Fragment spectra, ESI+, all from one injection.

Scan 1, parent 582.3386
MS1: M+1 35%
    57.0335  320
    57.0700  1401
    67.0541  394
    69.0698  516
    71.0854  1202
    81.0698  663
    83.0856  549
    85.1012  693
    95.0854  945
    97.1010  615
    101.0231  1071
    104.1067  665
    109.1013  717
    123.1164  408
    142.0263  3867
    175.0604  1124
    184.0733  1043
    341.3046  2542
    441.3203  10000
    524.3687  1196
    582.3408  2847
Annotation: Fragment formulas: 441.3203 C25H45O6+, 142.0263 C2H9NO4P+. Ion formula C27H53NO10P+; adduct and structure open. (p = 0.99). RT 6.3 min. Collision energy 32.

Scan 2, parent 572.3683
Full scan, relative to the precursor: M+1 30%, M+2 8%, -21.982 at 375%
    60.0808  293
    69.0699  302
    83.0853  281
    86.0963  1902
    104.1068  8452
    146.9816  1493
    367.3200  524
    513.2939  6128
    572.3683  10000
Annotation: Main product ions: 513.2939 C25H47NaO7P+, 146.9816 C2H5NaO4P+, 104.1068 C5H14NO+, 86.0963 C5H12N+. Likely formula C28H56NO7P ([M+Na]+, ion C28H56NNaO7P+). (p = 0.99). RT 6.3 min. Collision energy 32.

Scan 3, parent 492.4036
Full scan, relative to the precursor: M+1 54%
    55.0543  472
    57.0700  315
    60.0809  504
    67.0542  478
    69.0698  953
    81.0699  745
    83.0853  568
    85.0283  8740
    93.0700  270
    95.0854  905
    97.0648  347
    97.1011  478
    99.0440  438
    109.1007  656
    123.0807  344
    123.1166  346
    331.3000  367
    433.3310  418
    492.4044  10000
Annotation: Fragments: 109.1007 C8H13+, 95.0854 C7H11+, 85.0283 C4H5O2+, 83.0853 C6H11+, 81.0699 C6H9+, 69.0698 C5H9+. Fragments are those of a acylcarnitine. Mass fits CAR 23:3, C30H53NO4, as [M+H]+. RT 6.3 min. Collision energy 32.

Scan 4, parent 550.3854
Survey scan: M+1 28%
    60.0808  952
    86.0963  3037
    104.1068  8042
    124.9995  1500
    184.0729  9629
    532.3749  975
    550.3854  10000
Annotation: Peaks explained: 532.3749 C28H55NO6P+, 184.0729 C5H15NO4P+, 124.9995 C2H6O4P+, 104.1068 C5H14NO+, 86.0963 C5H12N+, 60.0808 C3H10N+. Fragments are those of a lysophosphatidylcholine. Mass fits LPC 20:1, C28H56NO7P, as [M+H]+. RT 6.3 min. Collision energy 32.

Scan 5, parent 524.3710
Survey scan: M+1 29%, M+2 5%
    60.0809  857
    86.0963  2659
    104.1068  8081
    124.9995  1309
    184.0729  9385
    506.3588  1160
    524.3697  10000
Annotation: Fragments: 184.0729 C5H15NO4P+, 124.9995 C2H6O4P+, 104.1068 C5H14NO+, 86.0963 C5H12N+. lysophosphatidylcholine; LPC 18:0; C26H54NO7P; [M+H]+. RT 6.3 min. Collision energy 32.

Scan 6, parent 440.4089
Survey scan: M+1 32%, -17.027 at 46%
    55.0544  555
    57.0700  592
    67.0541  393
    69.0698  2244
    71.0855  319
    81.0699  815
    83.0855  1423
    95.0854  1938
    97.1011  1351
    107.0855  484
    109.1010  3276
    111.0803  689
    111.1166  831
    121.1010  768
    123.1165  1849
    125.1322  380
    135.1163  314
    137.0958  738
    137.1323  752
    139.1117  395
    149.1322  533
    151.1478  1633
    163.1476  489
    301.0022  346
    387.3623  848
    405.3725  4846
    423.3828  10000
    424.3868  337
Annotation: Assigned ions: 423.3828 C27H51O3+, 405.3725 C27H49O2+, 151.1478 C11H19+, 109.1010 C8H13+, 95.0854 C7H11+, 69.0698 C5H9+. Ion formula C27H54NO3+; adduct and structure open. (p = 0.98). RT 6.3 min. Collision energy 32.

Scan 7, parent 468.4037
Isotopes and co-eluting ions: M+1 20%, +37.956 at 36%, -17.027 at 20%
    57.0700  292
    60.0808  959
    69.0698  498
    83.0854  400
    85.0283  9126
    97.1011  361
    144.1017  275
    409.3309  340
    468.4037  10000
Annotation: Fragment formulas: 85.0283 C4H5O2+, 60.0808 C3H10N+. Lipid: CAR 21:1 (C28H53NO4, [M+H]+). RT 6.3 min. Collision energy 32.

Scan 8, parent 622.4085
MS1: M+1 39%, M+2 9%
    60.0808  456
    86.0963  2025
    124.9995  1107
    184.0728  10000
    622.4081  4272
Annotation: Fragment formulas: 184.0728 C5H15NO4P+, 124.9995 C2H6O4P+, 86.0963 C5H12N+, 60.0808 C3H10N+. Likely formula C31H61NO9P ([M]+, ion C31H61NO9P+). Likely class: Glycerophospholipids. (p = 0.96). RT 6.3 min. Collision energy 32.

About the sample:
Organism or sample type: Mus musculus
Instrument: Thermo Q Exactive HF hybrid Orbitrap
Material: liver
Medium: standard chow diet
Project: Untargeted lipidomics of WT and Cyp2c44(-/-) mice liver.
